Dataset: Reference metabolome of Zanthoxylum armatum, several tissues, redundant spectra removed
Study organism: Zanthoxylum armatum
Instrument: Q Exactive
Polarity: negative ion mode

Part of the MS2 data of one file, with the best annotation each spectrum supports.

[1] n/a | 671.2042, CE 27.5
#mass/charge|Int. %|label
59.0137|1|
71.0138|9|C3H3O2-
73.0296|3|
85.0296|4|C4H5O2-
99.0089|1|
101.0244|5|C4H5O3-
108.0214|2|
109.0297|2|
113.0245|5|C5H5O3-
121.0297|3|
122.0374|100|C7H6O2-•
123.0460|11|C7H7O2-
135.0454|1|
137.0245|2|
137.0610|2|
147.0454|2|
159.0297|1|
161.0456|12|C6H9O5-
165.0557|7|C9H9O3-
177.0555|3|
285.0979|5|C13H17O7-
329.0877|68|C14H17O9-
330.0904|5|
Identity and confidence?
Level 4: C26H39O20-.

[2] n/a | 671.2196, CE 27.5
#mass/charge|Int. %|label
57.0345|22|C3H5O-
59.0138|22|C2H3O2-
71.0138|2|
73.0295|2|
85.0296|5|C4H5O2-
99.0451|2|
109.0659|15|C7H9O-
111.0452|7|C6H7O2-
123.0452|3|
123.0813|2|
135.0453|2|
135.0816|21|C9H11O-
137.0973|12|C9H13O-
138.0685|3|
149.0975|6|C10H13O-
153.0921|6|C9H13O2-
163.1131|9|C11H15O-
167.0350|17|C8H7O4-
167.1076|8|C10H15O2-
175.1120|1|
177.0920|24|C11H13O2-
178.0961|2|
179.0348|1|
191.1078|7|C12H15O2-
193.1233|100|C12H17O2-
194.1266|6|
211.1339|38|C12H19O3-
212.1374|3|
217.1235|3|
235.1337|22|C14H19O3-
236.1374|2|
253.1443|20|C14H21O4-
255.1243|2|
297.1341|13|C15H21O6-
329.0878|4|
341.0873|1|
What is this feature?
Ion formula probably C30H39O17-. (p = 0.76)

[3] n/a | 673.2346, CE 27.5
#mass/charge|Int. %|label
57.0345|8|C3H5O-
59.0137|3|
81.0346|4|C5H5O-
83.0139|2|
83.0503|4|
85.0295|7|C4H5O2-
85.0661|2|
95.0503|6|C6H7O-
97.0295|2|
99.0451|3|
123.0453|9|C7H7O2-
125.0245|11|C6H5O3-
137.0244|2|
137.0609|8|C8H9O2-
139.0401|2|
149.0971|2|
151.1129|2|
155.1079|2|
163.1129|3|
165.0559|2|
165.1285|2|
167.0349|32|C8H7O4-
168.0385|2|
169.1235|7|C10H17O2-
179.0351|5|C9H7O4-
191.0561|7|C7H11O6-
195.1390|100|C12H19O2-
196.1422|6|
209.0455|88|C10H9O5-
210.0486|6|
221.0453|3|
239.0561|17|C11H11O6-
255.1602|10|C14H23O4-
299.1497|13|
329.0877|37|C14H17O9-
330.0904|3|
Best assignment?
Composition C30H41O17-; not identified further. (p = 0.96)

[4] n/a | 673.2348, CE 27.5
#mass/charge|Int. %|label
57.0345|7|C3H5O-
59.0139|3|
61.9883|2|
73.0293|2|
81.0344|4|
83.0138|3|
83.0502|3|
85.0296|8|C4H5O2-
85.0661|2|
95.0503|6|C6H7O-
97.0297|2|
99.0452|3|
123.0454|9|C7H7O2-
125.0246|12|C6H5O3-
137.0610|9|C8H9O2-
137.0975|2|
139.0400|2|
155.1076|2|
163.1133|3|
165.0558|2|
167.0351|29|C8H7O4-
169.1236|8|C10H17O2-
179.0349|5|C9H7O4-
181.0510|2|
191.0562|7|C7H11O6-
195.1391|100|C12H19O2-
196.1424|6|
197.0452|2|
209.0456|86|C10H9O5-
210.0488|6|
221.0448|2|
239.0562|17|C11H11O6-
255.1601|10|C14H23O4-
299.1504|10|C15H23O6-
329.0878|40|C14H17O9-
330.0924|3|
What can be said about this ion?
Composition C30H41O17-; not identified further. (p = 0.96)

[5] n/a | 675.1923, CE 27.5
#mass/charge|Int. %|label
59.0137|1|
70.0541|2|
85.0295|5|C4H5O2-
87.0089|2|
93.0345|4|C6H5O-
96.9601|10|
111.0452|3|
119.0502|56|C8H7O-
120.0536|3|
127.0400|1|
135.0454|1|
155.0347|3|
163.0400|100|C9H7O3-
164.0434|6|
165.0551|1|
173.0456|6|C7H9O5-
179.0336|1|
191.0560|72|C7H11O6-
192.0590|3|
245.0926|1|
337.0925|64|
338.0957|5|
353.0873|2|
675.1956|1|precursor
Identity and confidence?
Composition C32H35O16-; not identified further. (p = 1.00)

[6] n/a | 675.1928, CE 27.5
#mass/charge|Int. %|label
57.0345|35|C3H5O-
59.0138|11|C2H3O2-
81.0345|1|
93.0345|1|
99.0452|37|C5H7O2-
101.0244|7|C4H5O3-
108.0217|10|C6H4O2-•
109.0297|3|
119.0501|1|
121.0295|7|C7H5O2-
125.0244|25|C6H5O3-
136.0165|7|
137.0244|5|C7H5O3-
147.0451|1|
150.0320|1|
159.0452|2|
161.0606|4|C10H9O2-
162.0321|1|
163.0397|1|
163.0769|2|
165.0193|8|C8H5O4-
175.0399|1|
176.0476|1|
189.0559|5|C11H9O3-
190.0633|1|
191.0348|1|
191.0715|3|
204.0422|2|
219.0661|4|
283.0981|1|
311.0926|3|
339.0872|3|
340.0945|8|
341.1005|2|
369.0977|100|C20H17O7-
370.1012|11|
Which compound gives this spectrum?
Ion C32H35O16-, likely [M-H]- of C32H36O16; structure open. (p = 0.95)

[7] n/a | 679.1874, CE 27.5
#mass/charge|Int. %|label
59.0137|1|
85.0296|6|C4H5O2-
87.0087|1|
93.0346|2|
119.0503|2|
127.0400|1|
135.0447|1|
161.0248|1|
163.0403|2|
173.0455|1|
191.0560|100|C7H11O6-
192.0595|4|
193.1227|1|
337.0923|2|
353.0873|14|
354.0914|1|
Annotation?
Ion C31H35O17-, likely [M-H]- of C31H36O17; structure open. (p = 0.99)

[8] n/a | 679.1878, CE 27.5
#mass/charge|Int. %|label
57.0346|1|
59.0138|4|C2H3O2-
67.0189|4|
71.0137|5|C3H3O2-
83.0504|2|
85.0295|9|C4H5O2-
87.0088|2|
93.0346|25|C6H5O-
107.0502|2|
109.0295|2|
111.0451|5|C6H7O2-
119.0502|18|C8H7O-
127.0405|2|
134.0374|4|
135.0452|65|C8H7O2-
136.0485|3|
137.0244|7|C7H5O3-
149.0455|5|C5H9O5-
155.0349|4|C7H7O4-
161.0247|4|C9H5O3-
163.0400|21|C9H7O3-
173.0454|100|C7H9O5-
174.0489|3|
179.0349|65|C9H7O4-
180.0386|2|
191.0561|71|C7H11O6-
192.0596|2|
193.0514|2|
193.1232|2|
195.1388|3|
311.0774|1|
326.0886|1|
337.0930|2|
337.1495|2|
353.0875|87|C16H17O9-
354.0915|6|
What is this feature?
Ion C31H35O17-, likely [M-H]- of C31H36O17; structure open. (p = 0.99)

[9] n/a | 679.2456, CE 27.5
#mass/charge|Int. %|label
59.0139|1|
71.0138|3|
73.0295|3|
87.0087|2|
89.0245|20|C3H5O3-
103.0401|1|
117.0347|1|
131.0350|6|C5H7O4-
133.0295|1|
134.0375|12|C8H6O2-•
135.0453|27|C8H7O2-
136.0490|1|
149.0456|100|C5H9O5-
150.0488|2|
161.0246|2|
173.0456|1|
179.0350|23|C9H7O4-
191.0558|2|
193.0506|12|C10H9O4-
311.0774|28|C14H15O8-
312.0809|2|
367.1035|7|C17H19O9-
Best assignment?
Ion formula probably C29H43O18-. (p = 0.61)

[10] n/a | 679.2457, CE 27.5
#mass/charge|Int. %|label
71.0138|1|
85.0297|1|
93.0346|1|
119.0503|91|C8H7O-
120.0537|3|
163.0401|100|C9H7O3-
164.0434|4|
191.0563|9|C7H11O6-
325.0927|19|C15H17O8-
326.0962|1|
337.0931|1|
353.1450|2|
Which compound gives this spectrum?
The ion is best explained as C29H43O18-.

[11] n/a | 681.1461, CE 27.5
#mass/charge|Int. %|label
61.9883|4|
67.0189|5|C4H3O-
71.0138|4|
85.0295|5|C4H5O2-
87.0087|5|C3H3O3-
93.0346|33|C6H5O-
105.0346|7|C7H5O-
109.0295|9|C6H5O2-
111.0452|6|C6H7O2-
123.0452|4|C7H7O2-
133.0296|51|C8H5O2-
134.0383|4|
135.0452|42|C8H7O2-
137.0244|6|C7H5O3-
150.0322|5|
151.0399|5|C8H7O3-
173.0454|100|C7H9O5-
174.0488|4|
177.0192|26|C9H5O4-
178.0265|5|
179.0349|14|C9H7O4-
191.0561|42|C7H11O6-
215.0560|29|C9H11O6-
242.0218|8|
270.0168|39|
271.0227|5|
285.0403|13|C15H9O6-
298.0121|5|
307.0824|9|C15H15O7-
308.0893|7|
313.0352|37|C16H9O7-
314.0414|9|
328.0586|27|C17H12O7-•
329.0655|7|
351.0719|75|C16H15O9-
352.0771|13|
Which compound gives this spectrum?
Ion C33H29O16-, likely [M-H]- of C33H30O16; structure open. (p = 0.98)

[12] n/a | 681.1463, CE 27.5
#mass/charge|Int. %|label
61.9883|6|
77.0395|2|
85.0294|3|
93.0346|4|C6H5O-
95.0503|4|C6H7O-
105.0347|14|C7H5O-
111.0452|2|
121.0295|3|
123.0453|3|
133.0296|100|C8H5O2-
134.0369|6|
135.0453|34|C8H7O2-
137.0244|6|C7H5O3-
150.0327|2|
151.0402|5|C8H7O3-
155.0354|3|
173.0455|19|C7H9O5-
177.0193|81|C9H5O4-
178.0267|9|
179.0351|8|C9H7O4-
191.0561|8|C7H11O6-
242.0220|5|
270.0170|19|
271.0240|2|
285.0401|5|
298.0121|2|
299.0196|2|
307.0833|2|
308.0900|6|
313.0354|17|C16H9O7-
314.0418|4|
328.0589|11|C17H12O7-•
329.0659|3|
351.0723|26|C16H15O9-
352.0788|7|
353.0875|3|
Best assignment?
Ion C33H29O16-, likely [M-H]- of C33H30O16; structure open. (p = 0.98)

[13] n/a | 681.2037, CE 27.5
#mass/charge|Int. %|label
59.0138|23|C2H3O2-
71.0139|7|C3H3O2-
74.0248|4|
85.0296|5|C4H5O2-
109.0295|7|C6H5O2-
117.0348|8|C8H5O-
121.0296|5|C7H5O2-
131.0714|8|C6H11O3-
134.0375|71|C8H6O2-•
137.0244|5|C7H5O3-
146.0374|6|
149.0453|5|C5H9O5-
149.0610|13|C9H9O2-
159.0452|33|C10H7O2-
161.0608|36|C10H9O2-
165.0198|9|C8H5O4-
173.0608|21|C11H9O2-
175.0764|7|C11H11O2-
177.0557|36|C10H9O3-
187.0399|5|C11H7O3-
189.0556|25|C11H9O3-
191.0580|9|
191.0704|10|
193.0505|100|C10H9O4-
194.0538|5|
219.0657|4|
245.0934|11|
309.0769|21|C18H13O5-
325.0929|16|C15H17O8-
327.0870|8|
339.0864|6|
357.0975|58|
358.1014|4|
519.1506|73|C25H27O12-
520.1548|12|
681.2035|17|precursor
Best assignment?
Ion C31H37O17-, likely [M-H]- of C31H38O17; structure open. (p = 0.99)

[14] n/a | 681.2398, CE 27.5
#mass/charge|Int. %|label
59.0138|6|C2H3O2-
61.9883|3|
67.0188|2|
71.0138|4|C3H3O2-
85.0295|14|C4H5O2-
87.0086|5|C3H3O3-
89.0242|2|
93.0346|14|C6H5O-
105.0344|5|C7H5O-
109.0295|2|
111.0452|2|
121.0294|2|
127.0399|2|
133.0296|35|C8H5O2-
134.0380|9|
135.0454|28|C8H7O2-
137.0246|7|C7H5O3-
139.0400|2|
149.0242|2|
149.0453|2|
161.0244|30|C9H5O3-
173.0457|11|C7H9O5-
177.0193|14|C9H5O4-
178.0274|13|C9H6O4-•
179.0350|26|C9H7O4-
181.0506|2|
191.0562|100|C7H11O6-
192.0600|4|
193.0506|12|C10H9O4-
353.0874|4|
369.0979|37|C20H17O7-
370.1019|4|
417.1546|3|
489.1772|13|C25H29O10-
507.1859|4|
681.2393|56|precursor
Which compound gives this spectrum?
Ion C32H41O16-, likely [M-H]- of C32H42O16; structure open. (p = 0.95)

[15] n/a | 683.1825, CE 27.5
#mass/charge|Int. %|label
59.0138|3|
71.0138|3|
79.0553|6|C6H7-
81.0346|5|C5H5O-
83.0139|1|
85.0294|7|C4H5O2-
93.0345|8|C6H5O-
101.0243|1|
105.0345|1|
108.0217|2|
109.0295|5|C6H5O2-
111.0454|2|
123.0452|87|C7H7O2-
124.0484|3|
127.0402|1|
134.0378|1|
135.0453|20|C8H7O2-
136.0487|1|
137.0244|1|
149.0244|20|C8H5O3-
155.0349|1|
161.0244|3|
167.0349|21|C8H7O4-
173.0454|26|C7H9O5-
174.0490|1|
179.0349|20|C9H7O4-
191.0560|72|C7H11O6-
192.0595|3|
209.0456|1|
329.0876|100|C14H17O9-
330.0906|6|
353.0876|38|C16H17O9-
354.0919|4|
What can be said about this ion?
Level 4: C30H36O18 | [M-H]-.

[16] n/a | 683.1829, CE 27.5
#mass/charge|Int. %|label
59.0137|1|
81.0346|5|C5H5O-
83.0137|3|
85.0294|1|
93.0344|1|
95.0502|7|C6H7O-
97.0294|1|
99.0452|1|
122.0376|1|
123.0453|9|C7H7O2-
125.0246|12|C6H5O3-
135.0451|2|
137.0246|1|
137.0609|9|C8H9O2-
139.0403|2|
165.0553|3|
167.0350|35|C8H7O4-
168.0383|1|
173.0451|2|
179.0351|7|C9H7O4-
181.0507|2|
191.0561|11|C7H11O6-
193.0506|2|
197.0459|1|
209.0455|100|C10H9O5-
210.0486|5|
221.0457|2|
239.0561|18|C11H11O6-
240.0597|1|
329.0878|42|C14H17O9-
330.0910|2|
353.0871|2|
What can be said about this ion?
Ion C30H35O18-, likely [M-H]- of C30H36O18; structure open. (p = 0.88)

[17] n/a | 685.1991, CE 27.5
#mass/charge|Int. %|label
59.0138|2|
61.9883|5|
81.0346|6|C5H5O-
83.0138|9|C4H3O2-
95.0503|8|C6H7O-
97.0294|2|
99.0452|2|
107.0504|4|C7H7O-
121.0660|2|
123.0453|12|C7H7O2-
125.0245|13|C6H5O3-
137.0608|10|C8H9O2-
139.0401|3|
149.0609|7|C9H9O2-
150.0687|3|
151.0401|9|C8H7O3-
163.0760|2|
165.0558|6|C9H9O3-
167.0349|35|C8H7O4-
179.0352|4|C9H7O4-
181.0507|3|
191.0710|4|C11H11O3-
193.0505|16|C10H9O4-
205.0508|4|
207.0662|2|
209.0455|100|C10H9O5-
210.0487|6|
221.0454|2|
235.0611|75|C12H11O5-
236.0643|4|
239.0561|16|C11H11O6-
265.0718|13|C13H13O6-
329.0877|48|C14H17O9-
330.0915|3|
355.1033|58|C16H19O9-
356.1065|5|
Best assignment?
Ion formula probably C30H37O18-. (p = 0.75)

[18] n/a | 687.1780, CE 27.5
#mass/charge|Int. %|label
59.0137|3|
71.0139|2|
79.0554|5|C6H7-
81.0346|5|C5H5O-
85.0296|3|
95.0139|1|
101.0246|1|
105.0348|2|
108.0217|5|
109.0296|10|C6H5O2-
122.0374|1|
123.0091|1|
123.0453|86|C7H7O2-
124.0485|3|
125.0244|1|
135.0446|1|
139.0401|1|
149.0244|21|C8H5O3-
151.0402|1|
165.0557|1|
167.0350|19|C8H7O4-
195.1394|2|
209.0453|4|
237.0402|1|
239.0562|2|
279.0514|1|
313.0934|2|
329.0878|100|C14H17O9-
330.0912|8|
357.0843|2|
399.0929|1|
567.1332|2|
687.1842|1|precursor
What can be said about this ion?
Ion formula probably C29H35O19-. (p = 0.82).
Ranked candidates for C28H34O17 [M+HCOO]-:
  Brartemicin, Cc1cc(O)cc(O)c1C(=O)OCC1OC(OC2OC(COC(=O)c3c(C)cc(O)cc3O)C(O)C(O)C2O)C(O)C(O)C1O: 0.21
  other: 0.79
